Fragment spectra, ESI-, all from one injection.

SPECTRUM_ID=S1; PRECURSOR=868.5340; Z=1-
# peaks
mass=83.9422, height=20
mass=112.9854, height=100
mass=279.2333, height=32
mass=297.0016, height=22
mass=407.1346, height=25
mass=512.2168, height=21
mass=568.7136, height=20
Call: The ion is C44H80NNaO12P-. Another ion of the same compound would help confirm this. (p = 0.90). Retention time: 10.9 min. Collision energy 30.
Peaks: 112.9854 C2H2NaO4-; 279.2333 C18H31O2-; 512.2168 C23H38NaO9P-•

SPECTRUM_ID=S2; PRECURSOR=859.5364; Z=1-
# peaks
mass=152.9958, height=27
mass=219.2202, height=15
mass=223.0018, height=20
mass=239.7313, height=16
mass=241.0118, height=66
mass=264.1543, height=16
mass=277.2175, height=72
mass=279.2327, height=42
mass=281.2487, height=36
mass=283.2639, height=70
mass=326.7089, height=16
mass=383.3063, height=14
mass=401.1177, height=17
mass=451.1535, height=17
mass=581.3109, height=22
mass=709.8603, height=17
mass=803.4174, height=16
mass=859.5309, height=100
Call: Level 3: PI 36:3 | C45H81O13P | [M-H]-. Retention time: 10.9 min. Collision energy 30.
Peaks: 152.9958 C3H6O5P-; 223.0018 C6H8O7P-; 241.0118 C6H10O8P-; 277.2175 C18H29O2-; 279.2327 C18H31O2-; 281.2487 C18H33O2-; 283.2639 C18H35O2-; 581.3109 C27H50O11P-; 859.5309 precursor

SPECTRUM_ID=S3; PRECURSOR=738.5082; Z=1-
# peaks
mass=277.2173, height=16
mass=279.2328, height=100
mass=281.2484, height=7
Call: phosphatidylethanolamine; PE 18:2_18:2; C41H74NO8P; [M-H]-. Retention time: 10.9 min. Collision energy 30.
Peaks: 277.2173 C18H29O2-; 279.2328 C18H31O2-; 281.2484 C18H33O2-

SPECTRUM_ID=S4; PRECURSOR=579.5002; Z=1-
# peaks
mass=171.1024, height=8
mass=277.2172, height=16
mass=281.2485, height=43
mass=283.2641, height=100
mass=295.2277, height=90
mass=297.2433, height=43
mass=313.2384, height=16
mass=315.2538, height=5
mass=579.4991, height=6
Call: Best ion formula, uncertain: C36H67O5-. (p = 0.68). Retention time: 10.9 min. Collision energy 30.
Peaks: 171.1024 C9H15O3-; 277.2172 C18H29O2-; 281.2485 C18H33O2-; 283.2641 C18H35O2-; 295.2277 C18H31O3-; 297.2433 C18H33O3-; 313.2384 C18H33O4-; 315.2538 C18H35O4-; 579.4991 precursor

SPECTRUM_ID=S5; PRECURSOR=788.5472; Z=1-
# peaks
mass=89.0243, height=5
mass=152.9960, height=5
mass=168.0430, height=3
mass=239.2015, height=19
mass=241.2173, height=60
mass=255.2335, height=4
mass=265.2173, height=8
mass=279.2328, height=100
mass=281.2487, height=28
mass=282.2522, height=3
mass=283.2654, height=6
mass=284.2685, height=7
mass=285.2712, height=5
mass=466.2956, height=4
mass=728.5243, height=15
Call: Head-group and chain ions give phosphatidylcholine: PC 15:0_18:2, C41H78NO8P, [M+HCOO]-. Retention time: 11.0 min. Collision energy 30.
Peaks: 89.0243 C3H5O3-; 152.9960 C3H6O5P-; 239.2015 C15H27O2-; 241.2173 C15H29O2-; 265.2173 C17H29O2-; 279.2328 C18H31O2-; 281.2487 C18H33O2-; 283.2654 C18H35O2-; 466.2956 C22H45NO7P-; 728.5243 C40H75NO8P- (loss of C2H4O2)

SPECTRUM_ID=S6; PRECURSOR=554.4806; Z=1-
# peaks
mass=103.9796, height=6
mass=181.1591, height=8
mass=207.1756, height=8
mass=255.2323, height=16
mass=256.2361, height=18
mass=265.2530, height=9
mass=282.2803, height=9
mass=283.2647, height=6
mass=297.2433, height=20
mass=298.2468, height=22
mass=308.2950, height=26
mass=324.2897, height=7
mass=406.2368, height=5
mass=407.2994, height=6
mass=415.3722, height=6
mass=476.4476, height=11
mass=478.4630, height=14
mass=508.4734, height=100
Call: The ion is C33H64NO5-. (p = 1.00). Retention time: 11.0 min. Collision energy 30.
Peaks: 181.1591 C12H21O-; 207.1756 C14H23O-; 255.2323 C16H31O2-; 265.2530 C18H33O-; 282.2803 C18H36NO-; 283.2647 C18H35O2-; 297.2433 C18H33O3-; 308.2950 C20H38NO-; 324.2897 C20H38NO2-; 476.4476 C31H58NO2- (loss of C2H6O3); 478.4630 C31H60NO2- (loss of C2H4O3); 508.4734 C32H62NO3- (loss of CH2O2)

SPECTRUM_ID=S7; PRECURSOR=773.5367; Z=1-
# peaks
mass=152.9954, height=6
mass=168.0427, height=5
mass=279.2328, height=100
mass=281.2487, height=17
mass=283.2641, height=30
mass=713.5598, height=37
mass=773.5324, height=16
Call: Fragments are those of a phosphatidylglycerol (or its isomer BMP). Mass fits PG 36:2, C42H79O10P, as [M-H]-. Retention time: 11.0 min. Collision energy 30.
Peaks: 152.9954 C3H6O5P-; 279.2328 C18H31O2-; 281.2487 C18H33O2-; 283.2641 C18H35O2-; 773.5324 precursor

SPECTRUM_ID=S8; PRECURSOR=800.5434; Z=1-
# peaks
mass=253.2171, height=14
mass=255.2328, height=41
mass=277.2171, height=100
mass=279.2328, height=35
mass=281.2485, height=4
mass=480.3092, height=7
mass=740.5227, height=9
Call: phosphatidylcholine; PC 34:3; C42H78NO8P; [M+HCOO]-. Retention time: 11.0 min. Collision energy 30.
Peaks: 253.2171 C16H29O2-; 255.2328 C16H31O2-; 277.2171 C18H29O2-; 279.2328 C18H31O2-; 480.3092 C23H47NO7P-; 740.5227 C41H75NO8P- (loss of C2H4O2)

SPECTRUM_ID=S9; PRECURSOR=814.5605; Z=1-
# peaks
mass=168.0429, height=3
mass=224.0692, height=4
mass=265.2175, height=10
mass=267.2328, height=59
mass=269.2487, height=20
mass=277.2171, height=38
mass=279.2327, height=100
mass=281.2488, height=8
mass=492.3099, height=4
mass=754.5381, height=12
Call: Lipid: PC 35:3 (C43H80NO8P, [M+HCOO]-). Retention time: 11.0 min. Collision energy 30.
Peaks: 265.2175 C17H29O2-; 267.2328 C17H31O2-; 269.2487 C17H33O2-; 277.2171 C18H29O2-; 279.2327 C18H31O2-; 281.2488 C18H33O2-; 754.5381 C42H77NO8P- (loss of C2H4O2)

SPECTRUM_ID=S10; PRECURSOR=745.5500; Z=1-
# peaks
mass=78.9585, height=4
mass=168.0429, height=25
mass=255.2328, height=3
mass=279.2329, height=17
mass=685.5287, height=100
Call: SM 34:2;O2, C39H77N2O6P, [M+HCOO]-; sphingomyelin by its class-specific fragments. Retention time: 11.0 min. Collision energy 30.
Peaks: 168.0429 C4H11NO4P-; 279.2329 C18H31O2-; 685.5287 C38H74N2O6P- (loss of C2H4O2)

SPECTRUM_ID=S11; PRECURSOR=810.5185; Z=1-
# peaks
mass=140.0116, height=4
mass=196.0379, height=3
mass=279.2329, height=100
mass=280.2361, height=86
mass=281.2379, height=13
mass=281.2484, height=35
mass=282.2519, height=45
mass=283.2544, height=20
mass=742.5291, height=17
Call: No annotation. Retention time: 11.0 min. Collision energy 30.

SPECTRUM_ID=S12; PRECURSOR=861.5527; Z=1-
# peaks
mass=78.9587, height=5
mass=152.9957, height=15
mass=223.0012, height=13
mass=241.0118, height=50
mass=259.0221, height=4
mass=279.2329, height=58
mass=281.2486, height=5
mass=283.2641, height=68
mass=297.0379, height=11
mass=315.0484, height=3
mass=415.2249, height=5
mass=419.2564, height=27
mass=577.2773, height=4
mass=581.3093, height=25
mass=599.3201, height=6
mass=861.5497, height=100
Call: PI 18:0_18:2, C45H83O13P, [M-H]-; phosphatidylinositol by its class-specific fragments. Double-bond positions are not determined. Retention time: 11.0 min. Collision energy 30.
Peaks: 78.9587 O3P-; 152.9957 C3H6O5P-; 223.0012 C6H8O7P-; 241.0118 C6H10O8P-; 259.0221 C6H12O9P-; 279.2329 C18H31O2-; 281.2486 C18H33O2-; 283.2641 C18H35O2-; 297.0379 C9H14O9P-; 415.2249 C21H36O6P-; 577.2773 C27H46O11P-; 581.3093 C27H50O11P-; 599.3201 C27H52O12P-; 861.5497 precursor

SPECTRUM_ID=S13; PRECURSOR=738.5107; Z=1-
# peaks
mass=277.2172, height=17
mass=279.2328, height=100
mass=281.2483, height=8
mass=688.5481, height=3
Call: phosphatidylethanolamine; PE 18:2_18:2; C41H74NO8P; [M-H]-. Retention time: 11.0 min. Collision energy 30.
Peaks: 277.2172 C18H29O2-; 279.2328 C18H31O2-; 281.2483 C18H33O2-

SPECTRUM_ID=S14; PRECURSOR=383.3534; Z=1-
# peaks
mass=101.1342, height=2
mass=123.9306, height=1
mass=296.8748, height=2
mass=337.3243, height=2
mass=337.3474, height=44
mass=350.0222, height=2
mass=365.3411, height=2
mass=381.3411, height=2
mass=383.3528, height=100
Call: The ion is C24H47O3-. Class: Fatty Acyls. (p = 1.00). Retention time: 11.1 min. Collision energy 30.
Peaks: 337.3474 C23H45O- (loss of CH2O2); 383.3528 precursor

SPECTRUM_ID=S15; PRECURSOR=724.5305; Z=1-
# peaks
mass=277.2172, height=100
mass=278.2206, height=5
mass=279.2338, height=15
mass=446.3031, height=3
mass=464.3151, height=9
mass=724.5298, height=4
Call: Lipid PE O-36:4 (C41H76NO7P, [M-H]-); chains and positions are not fixed. (p = 0.93). Retention time: 11.1 min. Collision energy 30.
Peaks: 277.2172 C18H29O2-; 279.2338 C18H31O2-; 464.3151 C23H47NO6P-; 724.5298 precursor

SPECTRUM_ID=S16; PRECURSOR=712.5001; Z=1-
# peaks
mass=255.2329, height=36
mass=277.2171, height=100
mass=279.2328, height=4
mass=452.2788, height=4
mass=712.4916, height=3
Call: The ion is C37H69F3NO8-. Another ion of the same compound would help confirm this. (p = 0.96). Retention time: 11.1 min. Collision energy 30.
Peaks: 255.2329 C16H31O2-; 712.4916 precursor

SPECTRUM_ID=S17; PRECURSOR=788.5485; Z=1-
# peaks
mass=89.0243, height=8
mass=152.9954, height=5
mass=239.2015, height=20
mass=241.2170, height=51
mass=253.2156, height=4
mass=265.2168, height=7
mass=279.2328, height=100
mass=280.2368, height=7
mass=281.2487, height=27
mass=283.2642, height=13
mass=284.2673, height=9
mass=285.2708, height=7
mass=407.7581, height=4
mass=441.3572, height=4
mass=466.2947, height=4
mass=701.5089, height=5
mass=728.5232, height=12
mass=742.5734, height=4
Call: [M+HCOO]- of PC 33:2, C41H78NO8P (rule-based lipid annotation). Sum composition; the individual chains are not resolved. Retention time: 11.1 min. Collision energy 30.
Peaks: 89.0243 C3H5O3-; 152.9954 C3H6O5P-; 239.2015 C15H27O2-; 241.2170 C15H29O2-; 253.2156 C16H29O2-; 265.2168 C17H29O2-; 279.2328 C18H31O2-; 281.2487 C18H33O2-; 283.2642 C18H35O2-; 466.2947 C22H45NO7P-; 728.5232 C40H75NO8P- (loss of C2H4O2)

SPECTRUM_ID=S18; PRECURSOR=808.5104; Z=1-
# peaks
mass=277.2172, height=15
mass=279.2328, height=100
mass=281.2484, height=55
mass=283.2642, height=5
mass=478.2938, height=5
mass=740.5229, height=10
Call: Lipid PE 36:3 (C41H76NO8P, [M-H+HCOONa]-); chains and positions are not fixed. Another ion of the same compound would help confirm this. (p = 0.93). Retention time: 11.1 min. Collision energy 30.
Peaks: 277.2172 C18H29O2-; 279.2328 C18H31O2-; 281.2484 C18H33O2-; 283.2642 C18H35O2-

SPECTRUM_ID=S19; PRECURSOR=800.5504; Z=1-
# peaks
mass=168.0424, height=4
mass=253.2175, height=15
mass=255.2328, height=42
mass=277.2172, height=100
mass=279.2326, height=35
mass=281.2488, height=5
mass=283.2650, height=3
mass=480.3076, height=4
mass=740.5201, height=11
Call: C43H79NO10P-; most likely C42H78NO8P as [M+HCOO]-. No structure assigned. (p = 0.99). Retention time: 11.1 min. Collision energy 30.
Peaks: 168.0424 C4H11NO4P-; 253.2175 C16H29O2-; 255.2328 C16H31O2-; 277.2172 C18H29O2-; 279.2326 C18H31O2-; 281.2488 C18H33O2-; 480.3076 C23H47NO7P-; 740.5201 C41H75NO8P- (loss of C2H4O2)

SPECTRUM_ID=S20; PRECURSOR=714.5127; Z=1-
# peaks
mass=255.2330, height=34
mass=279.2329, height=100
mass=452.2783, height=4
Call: C39H73NO8P-; most likely C39H74NO8P as [M-H]-. No structure assigned. (p = 0.99). Retention time: 11.1 min. Collision energy 30.
Peaks: 255.2330 C16H31O2-; 279.2329 C18H31O2-

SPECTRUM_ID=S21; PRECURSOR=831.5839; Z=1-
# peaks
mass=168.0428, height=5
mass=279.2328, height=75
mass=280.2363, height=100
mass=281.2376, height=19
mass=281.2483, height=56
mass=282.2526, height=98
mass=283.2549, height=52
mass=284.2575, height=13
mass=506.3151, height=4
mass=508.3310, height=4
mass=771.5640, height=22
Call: Unknown. Retention time: 11.1 min. Collision energy 30.

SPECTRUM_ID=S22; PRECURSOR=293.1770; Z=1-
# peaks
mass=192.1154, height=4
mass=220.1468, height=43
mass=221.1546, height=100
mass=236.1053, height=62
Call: C17H25O4-; most likely C17H26O4 as [M-H]-. No structure assigned. (p = 0.98). Retention time: 11.1 min. Collision energy 30.
Peaks: 220.1468 C14H20O2-•; 221.1546 C14H21O2- (loss of C3H4O2); 236.1053 C13H16O4-•
Ranked candidates for C17H26O4 [M-H]-: 0.36 CC(C)(C)C1=CC(O)(CCC(=O)O)C=C(C(C)(C)C)C1=O; 0.04 CCOC(=O)C1=CC(O)(C(C)(C)C)C(=O)C(C(C)(C)C)=C1; 0.04 (3,5-ditert-butyl-4-hydroxyphenyl) 3-hydroxypropanoate, CC(C)(C)c1cc(OC(=O)CCO)cc(C(C)(C)C)c1O; 0.56 other

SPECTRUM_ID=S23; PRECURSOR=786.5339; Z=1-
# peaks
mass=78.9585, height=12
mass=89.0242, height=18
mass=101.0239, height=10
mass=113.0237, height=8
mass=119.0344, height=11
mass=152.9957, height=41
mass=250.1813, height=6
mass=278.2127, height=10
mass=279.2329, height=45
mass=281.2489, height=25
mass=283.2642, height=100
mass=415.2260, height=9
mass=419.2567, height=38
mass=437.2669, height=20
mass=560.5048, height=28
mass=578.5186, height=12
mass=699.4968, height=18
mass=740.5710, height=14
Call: Level 3: PS 36:2 | C42H78NO10P | [M-H]-. Retention time: 11.1 min. Collision energy 30.
Peaks: 78.9585 O3P-; 89.0242 C3H5O3-; 101.0239 C4H5O3-; 113.0237 C5H5O3-; 119.0344 C4H7O4-; 152.9957 C3H6O5P-; 250.1813 C15H24NO2-; 278.2127 C17H28NO2-; 279.2329 C18H31O2-; 281.2489 C18H33O2-; 283.2642 C18H35O2-; 437.2669 C21H42O7P-; 560.5048 C36H66NO3-; 699.4968 C39H72O8P- (loss of C3H5NO2)

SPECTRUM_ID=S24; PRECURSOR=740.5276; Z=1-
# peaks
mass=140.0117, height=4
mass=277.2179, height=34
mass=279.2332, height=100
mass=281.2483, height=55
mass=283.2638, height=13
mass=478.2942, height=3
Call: phosphatidylethanolamine; PE 18:1_18:2; C41H76NO8P; [M-H]-. Retention time: 11.2 min. Collision energy 30.
Peaks: 277.2179 C18H29O2-; 279.2332 C18H31O2-; 281.2483 C18H33O2-; 283.2638 C18H35O2-

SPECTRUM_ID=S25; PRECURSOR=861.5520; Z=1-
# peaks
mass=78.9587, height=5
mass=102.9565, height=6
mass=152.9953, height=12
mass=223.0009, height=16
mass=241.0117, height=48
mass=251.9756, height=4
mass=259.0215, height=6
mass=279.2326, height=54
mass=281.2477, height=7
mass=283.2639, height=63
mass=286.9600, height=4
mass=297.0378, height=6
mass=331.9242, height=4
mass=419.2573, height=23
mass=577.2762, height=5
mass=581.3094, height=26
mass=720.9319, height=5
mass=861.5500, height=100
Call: Level 3: PI 18:0_18:2 | C45H83O13P | [M-H]-. Retention time: 11.2 min. Collision energy 30.
Peaks: 78.9587 O3P-; 152.9953 C3H6O5P-; 223.0009 C6H8O7P-; 241.0117 C6H10O8P-; 259.0215 C6H12O9P-; 279.2326 C18H31O2-; 281.2477 C18H33O2-; 283.2639 C18H35O2-; 297.0378 C9H14O9P-; 577.2762 C27H46O11P-; 581.3094 C27H50O11P-; 861.5500 precursor

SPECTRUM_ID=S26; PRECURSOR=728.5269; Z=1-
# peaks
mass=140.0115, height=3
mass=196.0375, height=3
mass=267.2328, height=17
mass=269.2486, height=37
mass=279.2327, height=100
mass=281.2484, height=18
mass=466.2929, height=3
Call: [M-H]- of PE 35:2, C40H76NO8P (rule-based lipid annotation). Retention time: 11.2 min. Collision energy 30.
Peaks: 267.2328 C17H31O2-; 269.2486 C17H33O2-; 279.2327 C18H31O2-; 281.2484 C18H33O2-

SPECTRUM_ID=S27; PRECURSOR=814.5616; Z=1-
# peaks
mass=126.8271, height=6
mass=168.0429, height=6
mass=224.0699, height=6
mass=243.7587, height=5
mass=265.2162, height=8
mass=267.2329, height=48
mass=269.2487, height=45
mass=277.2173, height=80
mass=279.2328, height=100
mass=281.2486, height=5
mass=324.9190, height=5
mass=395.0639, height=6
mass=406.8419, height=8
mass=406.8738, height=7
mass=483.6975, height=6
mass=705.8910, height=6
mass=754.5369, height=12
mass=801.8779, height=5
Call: Level 3: PC 35:3 | C43H80NO8P | [M+HCOO]-. Retention time: 11.2 min. Collision energy 30.
Peaks: 168.0429 C4H11NO4P-; 224.0699 C7H15NO5P-; 265.2162 C17H29O2-; 267.2329 C17H31O2-; 269.2487 C17H33O2-; 277.2173 C18H29O2-; 279.2328 C18H31O2-; 281.2486 C18H33O2-; 754.5369 C42H77NO8P- (loss of C2H4O2)

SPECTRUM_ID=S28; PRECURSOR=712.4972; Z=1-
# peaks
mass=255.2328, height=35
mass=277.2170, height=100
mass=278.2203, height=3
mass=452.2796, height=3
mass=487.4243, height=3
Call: C39H71NO8P-; most likely C39H72NO8P as [M-H]-. No structure assigned. Class: Glycerophospholipids. (p = 0.98). Retention time: 11.2 min. Collision energy 30.
Peaks: 255.2328 C16H31O2-; 277.2170 C18H29O2-

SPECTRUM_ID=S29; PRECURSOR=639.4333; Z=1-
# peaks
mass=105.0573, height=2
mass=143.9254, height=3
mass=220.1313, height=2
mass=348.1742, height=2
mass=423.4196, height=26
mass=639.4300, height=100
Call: Unassigned. Retention time: 11.2 min. Collision energy 30.

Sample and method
Species: Helicoverpa armigera
Mass spectrometer: Thermo Fusion Tribrid Orbitrap
Preparation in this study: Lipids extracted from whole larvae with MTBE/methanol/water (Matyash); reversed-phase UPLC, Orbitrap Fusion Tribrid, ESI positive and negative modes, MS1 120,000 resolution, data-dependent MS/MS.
Sample: medium: artificial diet; treatment: artificial diet (control); material: whole larvae; time: early response (0.5-6 h); method: negative mode
Study: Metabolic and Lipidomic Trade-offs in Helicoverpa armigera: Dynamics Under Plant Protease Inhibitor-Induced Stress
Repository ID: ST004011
